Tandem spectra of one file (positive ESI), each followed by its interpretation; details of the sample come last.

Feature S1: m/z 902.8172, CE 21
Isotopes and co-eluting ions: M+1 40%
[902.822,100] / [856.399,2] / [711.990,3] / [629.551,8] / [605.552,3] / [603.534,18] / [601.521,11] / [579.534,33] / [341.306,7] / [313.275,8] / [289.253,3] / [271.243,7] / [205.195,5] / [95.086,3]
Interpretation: Level 3: TG 54:3 | C57H104O6 | [M+NH4]+. RT 12.6 min.
Peak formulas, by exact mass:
- m/z 902.822 C57H108NO6+ precursor
- m/z 629.551 C41H73O4+
- m/z 605.552 C39H73O4+
- m/z 603.534 C39H71O4+
- m/z 601.521 C39H69O4+
- m/z 579.534 C37H71O4+
- m/z 289.253 C20H33O+
- m/z 271.243 C20H31+
- m/z 205.195 C15H25+
- m/z 95.086 C7H11+

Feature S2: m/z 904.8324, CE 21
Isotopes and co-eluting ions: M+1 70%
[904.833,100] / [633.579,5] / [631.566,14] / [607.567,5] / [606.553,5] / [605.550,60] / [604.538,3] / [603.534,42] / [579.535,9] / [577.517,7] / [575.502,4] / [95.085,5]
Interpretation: triacylglycerol; TG 54:2; C57H106O6; [M+NH4]+. RT 12.8 min.
Peak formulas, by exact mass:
- m/z 904.833 C57H110NO6+ precursor
- m/z 631.566 C41H75O4+
- m/z 607.567 C39H75O4+
- m/z 605.550 C39H73O4+
- m/z 603.534 C39H71O4+
- m/z 579.535 C37H71O4+
- m/z 575.502 C37H67O4+
- m/z 95.085 C7H11+

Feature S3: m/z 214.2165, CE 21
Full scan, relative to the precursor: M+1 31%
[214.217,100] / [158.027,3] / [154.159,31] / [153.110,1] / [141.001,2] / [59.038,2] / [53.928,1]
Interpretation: Likely formula C13H27NO ([M+H]+, ion C13H28NO+). RT 12.9 min.
Peak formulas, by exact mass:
- m/z 214.217 C13H28NO+ precursor
- m/z 154.159 C10H20N+

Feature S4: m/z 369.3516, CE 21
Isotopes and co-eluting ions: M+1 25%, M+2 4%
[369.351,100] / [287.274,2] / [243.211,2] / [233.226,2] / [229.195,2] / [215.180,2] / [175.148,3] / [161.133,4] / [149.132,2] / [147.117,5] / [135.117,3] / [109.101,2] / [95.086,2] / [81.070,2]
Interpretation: The ion is C27H45+. Class: Steroids and steroid derivatives. Possibly formed in the source. RT 12.9 min.
Peak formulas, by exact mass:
- m/z 369.351 C27H45+ precursor
- m/z 287.274 C21H35+
- m/z 243.211 C18H27+
- m/z 233.226 C17H29+
- m/z 229.195 C17H25+
- m/z 215.180 C16H23+
- m/z 175.148 C13H19+
- m/z 161.133 C12H17+
- m/z 149.132 C11H17+
- m/z 147.117 C11H15+
- m/z 135.117 C10H15+
- m/z 109.101 C8H13+
- m/z 95.086 C7H11+
- m/z 81.070 C6H9+

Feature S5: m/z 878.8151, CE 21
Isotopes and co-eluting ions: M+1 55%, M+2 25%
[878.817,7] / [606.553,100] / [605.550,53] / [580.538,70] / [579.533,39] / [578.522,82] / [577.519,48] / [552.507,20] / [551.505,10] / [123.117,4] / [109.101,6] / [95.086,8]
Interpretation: triacylglycerol; TG 52:1; C55H104O6; [M+NH4]+. RT 12.6 min.
Peak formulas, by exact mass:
- m/z 878.817 C55H108NO6+ precursor
- m/z 605.550 C39H73O4+
- m/z 579.533 C37H71O4+
- m/z 577.519 C37H69O4+
- m/z 123.117 C9H15+
- m/z 109.101 C8H13+
- m/z 95.086 C7H11+

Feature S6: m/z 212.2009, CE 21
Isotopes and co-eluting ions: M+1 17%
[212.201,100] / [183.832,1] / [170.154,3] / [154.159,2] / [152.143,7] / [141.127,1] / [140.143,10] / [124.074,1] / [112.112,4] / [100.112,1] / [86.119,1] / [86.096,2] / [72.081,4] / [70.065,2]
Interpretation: The ion is C13H26NO+. RT 12.5 min.
Peak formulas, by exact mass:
- m/z 212.201 C13H26NO+ precursor
- m/z 170.154 C10H20NO+
- m/z 154.159 C10H20N+
- m/z 152.143 C10H18N+
- m/z 141.127 C9H17O+
- m/z 140.143 C9H18N+
- m/z 112.112 C7H14N+
- m/z 100.112 C6H14N+
- m/z 86.096 C5H12N+
- m/z 72.081 C4H10N+
- m/z 70.065 C4H8N+

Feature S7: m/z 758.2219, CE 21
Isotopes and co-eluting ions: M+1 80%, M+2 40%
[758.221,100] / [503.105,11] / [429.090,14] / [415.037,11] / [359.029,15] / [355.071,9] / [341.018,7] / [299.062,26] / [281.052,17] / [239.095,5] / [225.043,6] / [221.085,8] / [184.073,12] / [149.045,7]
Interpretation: Unknown. RT 12.9 min.

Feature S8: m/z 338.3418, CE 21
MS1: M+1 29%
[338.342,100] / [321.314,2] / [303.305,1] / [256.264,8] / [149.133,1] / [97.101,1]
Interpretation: The ion is C22H44NO+. RT 12.9 min.
Peak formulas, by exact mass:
- m/z 338.342 C22H44NO+ precursor
- m/z 321.314 C22H41O+
- m/z 303.305 C22H39+
- m/z 256.264 C16H34NO+
- m/z 149.133 C11H17+
- m/z 97.101 C7H13+
Possible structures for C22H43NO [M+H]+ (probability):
- N-cyclohexylhexadecanamide, CCCCCCCCCCCCCCCC(=O)NC1CCCCC1, p=0.08
- something else, p=0.92

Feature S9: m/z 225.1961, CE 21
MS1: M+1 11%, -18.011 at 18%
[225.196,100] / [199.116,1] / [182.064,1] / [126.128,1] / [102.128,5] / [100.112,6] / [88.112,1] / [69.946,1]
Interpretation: Dicyclohexylurea, O=C(NC1CCCCC1)NC1CCCCC1; C13H24N2O, [M+H]+. No standard was run. Class: Organic carbonic acids and derivatives. RT 12.7 min.
Peak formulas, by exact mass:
- m/z 225.196 C13H25N2O+ precursor
- m/z 126.128 C8H16N+
- m/z 102.128 C6H16N+
- m/z 100.112 C6H14N+ (*NC1CCCCC1)
- m/z 88.112 C5H14N+
Possible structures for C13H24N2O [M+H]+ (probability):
- Dicyclohexylurea, O=C(NC1CCCCC1)NC1CCCCC1, p=0.91
- something else, p=0.09

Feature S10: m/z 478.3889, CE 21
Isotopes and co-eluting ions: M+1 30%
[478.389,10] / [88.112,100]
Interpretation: The ion is C29H52NO4+. RT 12.7 min.
Peak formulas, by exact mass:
- m/z 478.389 C29H52NO4+ precursor
- m/z 88.112 C5H14N+

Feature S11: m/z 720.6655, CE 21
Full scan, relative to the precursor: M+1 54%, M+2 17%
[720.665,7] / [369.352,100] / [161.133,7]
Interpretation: Fragments are those of a cholesteryl ester. Mass fits CE 22:3, C49H82O2, as [M+NH4]+. RT 12.6 min.
Peak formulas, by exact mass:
- m/z 720.665 C49H86NO2+ precursor
- m/z 369.352 C27H45+
- m/z 161.133 C12H17+

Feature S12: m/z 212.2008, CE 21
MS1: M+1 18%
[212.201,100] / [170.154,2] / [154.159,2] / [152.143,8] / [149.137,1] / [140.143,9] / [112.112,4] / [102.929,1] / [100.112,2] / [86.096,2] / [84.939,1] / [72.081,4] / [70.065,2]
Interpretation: The ion is C13H26NO+. RT 12.8 min.
Peak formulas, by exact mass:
- m/z 212.201 C13H26NO+ precursor
- m/z 170.154 C10H20NO+
- m/z 154.159 C10H20N+
- m/z 152.143 C10H18N+
- m/z 140.143 C9H18N+
- m/z 112.112 C7H14N+
- m/z 100.112 C6H14N+
- m/z 86.096 C5H12N+
- m/z 72.081 C4H10N+
- m/z 70.065 C4H8N+

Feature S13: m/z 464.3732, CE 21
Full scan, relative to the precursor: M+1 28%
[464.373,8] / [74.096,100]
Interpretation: Ion formula probably C28H50NO4+. RT 12.6 min.
Peak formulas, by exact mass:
- m/z 464.373 C28H50NO4+ precursor
- m/z 74.096 C4H12N+

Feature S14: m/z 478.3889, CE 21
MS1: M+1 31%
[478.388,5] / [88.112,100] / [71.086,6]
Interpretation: The ion is C29H52NO4+. Class: Steroids and steroid derivatives. RT 13.0 min.
Peak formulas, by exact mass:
- m/z 478.388 C29H52NO4+ precursor
- m/z 88.112 C5H14N+
- m/z 71.086 C5H11+

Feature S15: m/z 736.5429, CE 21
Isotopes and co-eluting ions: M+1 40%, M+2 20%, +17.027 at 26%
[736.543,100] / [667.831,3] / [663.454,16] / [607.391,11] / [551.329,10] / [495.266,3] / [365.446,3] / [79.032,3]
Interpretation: No annotation. RT 13.0 min.

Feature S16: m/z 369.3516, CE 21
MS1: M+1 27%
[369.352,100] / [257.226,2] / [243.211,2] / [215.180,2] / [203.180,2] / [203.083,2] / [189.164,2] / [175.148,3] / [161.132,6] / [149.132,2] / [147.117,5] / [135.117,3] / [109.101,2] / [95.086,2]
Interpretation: The ion is C27H45+. Class: Steroids and steroid derivatives. RT 12.5 min.
Peak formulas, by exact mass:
- m/z 369.352 C27H45+ precursor
- m/z 257.226 C19H29+
- m/z 243.211 C18H27+
- m/z 215.180 C16H23+
- m/z 203.180 C15H23+
- m/z 189.164 C14H21+
- m/z 175.148 C13H19+
- m/z 161.132 C12H17+
- m/z 149.132 C11H17+
- m/z 147.117 C11H15+
- m/z 135.117 C10H15+
- m/z 109.101 C8H13+
- m/z 95.086 C7H11+

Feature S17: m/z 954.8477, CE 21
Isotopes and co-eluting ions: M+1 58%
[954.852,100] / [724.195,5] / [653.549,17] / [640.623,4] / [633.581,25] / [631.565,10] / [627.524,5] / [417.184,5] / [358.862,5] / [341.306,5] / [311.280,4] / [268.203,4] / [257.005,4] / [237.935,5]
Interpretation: Likely formula C61H108O6 ([M+NH4]+, ion C61H112NO6+). Class: Glycerolipids. RT 12.8 min.
Peak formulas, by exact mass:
- m/z 954.852 C61H112NO6+ precursor
- m/z 653.549 C43H73O4+
- m/z 640.623 C40H82NO4+
- m/z 633.581 C41H77O4+
- m/z 631.565 C41H75O4+
- m/z 341.306 C21H41O3+

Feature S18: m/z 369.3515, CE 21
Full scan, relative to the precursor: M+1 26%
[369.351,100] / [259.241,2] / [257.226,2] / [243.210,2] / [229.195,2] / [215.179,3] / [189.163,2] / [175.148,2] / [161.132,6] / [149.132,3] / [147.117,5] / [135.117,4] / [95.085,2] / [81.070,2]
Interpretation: The ion is C27H45+. Possibly formed in the source. RT 13.0 min.
Peak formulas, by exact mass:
- m/z 369.351 C27H45+ precursor
- m/z 259.241 C19H31+
- m/z 257.226 C19H29+
- m/z 243.210 C18H27+
- m/z 229.195 C17H25+
- m/z 215.179 C16H23+
- m/z 189.163 C14H21+
- m/z 175.148 C13H19+
- m/z 161.132 C12H17+
- m/z 149.132 C11H17+
- m/z 147.117 C11H15+
- m/z 135.117 C10H15+
- m/z 95.085 C7H11+
- m/z 81.070 C6H9+

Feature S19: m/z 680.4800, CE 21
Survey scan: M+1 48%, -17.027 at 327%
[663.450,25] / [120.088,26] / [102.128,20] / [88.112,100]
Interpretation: The ion is C42H67NO4P+. This ion alone may not settle the call. RT 12.6 min.

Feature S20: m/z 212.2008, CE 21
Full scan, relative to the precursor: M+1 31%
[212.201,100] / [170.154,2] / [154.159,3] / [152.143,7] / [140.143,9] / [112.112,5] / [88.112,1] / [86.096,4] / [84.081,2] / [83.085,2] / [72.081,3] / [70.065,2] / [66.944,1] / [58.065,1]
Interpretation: The ion is C13H26NO+. RT 12.7 min.
Peak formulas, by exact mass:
- m/z 212.201 C13H26NO+ precursor
- m/z 170.154 C10H20NO+
- m/z 154.159 C10H20N+
- m/z 152.143 C10H18N+
- m/z 140.143 C9H18N+
- m/z 112.112 C7H14N+
- m/z 88.112 C5H14N+
- m/z 86.096 C5H12N+
- m/z 84.081 C5H10N+
- m/z 83.085 C6H11+
- m/z 72.081 C4H10N+
- m/z 70.065 C4H8N+
- m/z 58.065 C3H8N+

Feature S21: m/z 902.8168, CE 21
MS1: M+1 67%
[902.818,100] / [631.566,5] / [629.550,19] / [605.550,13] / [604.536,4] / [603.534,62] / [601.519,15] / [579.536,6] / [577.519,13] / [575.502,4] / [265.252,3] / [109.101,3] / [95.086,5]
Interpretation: Level 3: TG 54:3 | C57H104O6 | [M+NH4]+. RT 12.5 min.
Peak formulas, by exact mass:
- m/z 902.818 C57H108NO6+ precursor
- m/z 631.566 C41H75O4+
- m/z 629.550 C41H73O4+
- m/z 605.550 C39H73O4+
- m/z 603.534 C39H71O4+
- m/z 601.519 C39H69O4+
- m/z 579.536 C37H71O4+
- m/z 577.519 C37H69O4+
- m/z 575.502 C37H67O4+
- m/z 265.252 C18H33O+
- m/z 109.101 C8H13+
- m/z 95.086 C7H11+

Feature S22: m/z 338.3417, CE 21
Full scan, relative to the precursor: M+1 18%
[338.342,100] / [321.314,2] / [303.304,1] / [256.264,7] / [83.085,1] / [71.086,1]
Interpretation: The ion is C22H44NO+. RT 13.0 min.
Peak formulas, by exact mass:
- m/z 338.342 C22H44NO+ precursor
- m/z 303.304 C22H39+
- m/z 256.264 C16H34NO+
- m/z 83.085 C6H11+
- m/z 71.086 C5H11+
Possible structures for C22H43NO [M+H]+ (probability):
- N-cyclohexylhexadecanamide, CCCCCCCCCCCCCCCC(=O)NC1CCCCC1, p=0.26
- something else, p=0.74

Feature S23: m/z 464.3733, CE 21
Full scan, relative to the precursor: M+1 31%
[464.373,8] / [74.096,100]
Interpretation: Ion formula probably C28H50NO4+. RT 12.9 min.
Peak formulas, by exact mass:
- m/z 464.373 C28H50NO4+ precursor
- m/z 74.096 C4H12N+

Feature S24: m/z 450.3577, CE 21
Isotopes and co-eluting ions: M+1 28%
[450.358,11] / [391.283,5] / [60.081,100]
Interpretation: The ion is C27H48NO4+. RT 12.7 min.
Peak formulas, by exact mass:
- m/z 450.358 C27H48NO4+ precursor
- m/z 391.283 C24H39O4+
- m/z 60.081 C3H10N+

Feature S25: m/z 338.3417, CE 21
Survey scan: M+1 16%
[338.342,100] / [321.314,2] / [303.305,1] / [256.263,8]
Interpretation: The ion is C22H44NO+. RT 12.7 min.
Peak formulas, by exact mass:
- m/z 338.342 C22H44NO+ precursor
- m/z 321.314 C22H41O+
- m/z 303.305 C22H39+
- m/z 256.263 C16H34NO+

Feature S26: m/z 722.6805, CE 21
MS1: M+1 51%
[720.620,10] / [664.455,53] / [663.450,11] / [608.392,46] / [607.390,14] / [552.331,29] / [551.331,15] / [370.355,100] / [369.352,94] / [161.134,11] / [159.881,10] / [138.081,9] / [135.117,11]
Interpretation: cholesteryl ester; CE 22:2; C49H84O2; [M+NH4]+. RT 12.9 min.
Peak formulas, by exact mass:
- m/z 369.352 C27H45+
- m/z 135.117 C10H15+

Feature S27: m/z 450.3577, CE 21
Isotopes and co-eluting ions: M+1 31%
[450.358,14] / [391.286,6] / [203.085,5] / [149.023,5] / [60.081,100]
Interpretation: The ion is C27H48NO4+. RT 12.9 min.
Peak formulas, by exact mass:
- m/z 450.358 C27H48NO4+ precursor
- m/z 149.023 C8H5O3+
- m/z 60.081 C3H10N+

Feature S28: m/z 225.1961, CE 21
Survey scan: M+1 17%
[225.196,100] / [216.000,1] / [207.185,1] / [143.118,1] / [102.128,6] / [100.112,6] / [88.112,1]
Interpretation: Dicyclohexylurea, O=C(NC1CCCCC1)NC1CCCCC1; C13H24N2O, [M+H]+. No standard was run. Class: Organic carbonic acids and derivatives. RT 12.8 min.
Peak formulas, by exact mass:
- m/z 225.196 C13H25N2O+ precursor
- m/z 207.185 C13H23N2+
- m/z 143.118 C7H15N2O+ (*NC(=O)NC1CCCCC1)
- m/z 102.128 C6H16N+
- m/z 100.112 C6H14N+ (*NC1CCCCC1)
- m/z 88.112 C5H14N+
Possible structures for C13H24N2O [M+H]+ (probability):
- Dicyclohexylurea, O=C(NC1CCCCC1)NC1CCCCC1, p=0.92
- something else, p=0.08

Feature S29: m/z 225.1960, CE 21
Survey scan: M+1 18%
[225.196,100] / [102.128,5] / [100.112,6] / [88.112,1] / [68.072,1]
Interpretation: Dicyclohexylurea, O=C(NC1CCCCC1)NC1CCCCC1; C13H24N2O, [M+H]+. No standard was run. RT 12.5 min.
Peak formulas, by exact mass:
- m/z 225.196 C13H25N2O+ precursor
- m/z 102.128 C6H16N+
- m/z 100.112 C6H14N+ (*NC1CCCCC1)
- m/z 88.112 C5H14N+
Possible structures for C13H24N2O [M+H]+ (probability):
- Dicyclohexylurea, O=C(NC1CCCCC1)NC1CCCCC1, p=0.92
- something else, p=0.08

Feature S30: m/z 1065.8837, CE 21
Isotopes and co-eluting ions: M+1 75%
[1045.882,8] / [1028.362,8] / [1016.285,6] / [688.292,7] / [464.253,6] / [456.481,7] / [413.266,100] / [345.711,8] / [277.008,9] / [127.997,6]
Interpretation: Unknown. RT 12.8 min.

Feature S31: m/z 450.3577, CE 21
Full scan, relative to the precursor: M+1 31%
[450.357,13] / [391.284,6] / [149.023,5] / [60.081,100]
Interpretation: The ion is C27H48NO4+. RT 12.6 min.
Peak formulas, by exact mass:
- m/z 450.357 C27H48NO4+ precursor
- m/z 391.284 C24H39O4+
- m/z 149.023 C8H5O3+
- m/z 60.081 C3H10N+

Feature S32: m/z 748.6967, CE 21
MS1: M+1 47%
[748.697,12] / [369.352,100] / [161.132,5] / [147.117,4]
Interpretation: Level 3: CE 24:3 | C51H86O2 | [M+NH4]+. RT 13.0 min.
Peak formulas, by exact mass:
- m/z 748.697 C51H90NO2+ precursor
- m/z 369.352 C27H45+
- m/z 161.132 C12H17+
- m/z 147.117 C11H15+

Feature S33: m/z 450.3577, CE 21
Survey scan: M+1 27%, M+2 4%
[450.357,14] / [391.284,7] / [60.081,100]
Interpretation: The ion is C27H48NO4+. RT 13.0 min.
Peak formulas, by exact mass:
- m/z 450.357 C27H48NO4+ precursor
- m/z 391.284 C24H39O4+
- m/z 60.081 C3H10N+

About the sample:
Organism: Homo sapiens; human cytomegalovirus
Mass spectrometer: Thermo Orbitrap Exploris 240
Study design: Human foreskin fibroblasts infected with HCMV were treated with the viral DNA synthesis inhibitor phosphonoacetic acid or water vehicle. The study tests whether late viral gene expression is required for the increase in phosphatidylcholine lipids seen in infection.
Method: positive mode, reversed phase C18
Treatment: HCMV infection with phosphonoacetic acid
Time: 72 hours post infection
Material: cultured primary fibroblast cells
Strain: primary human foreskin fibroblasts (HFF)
Dose: 100 ug/mL
Project: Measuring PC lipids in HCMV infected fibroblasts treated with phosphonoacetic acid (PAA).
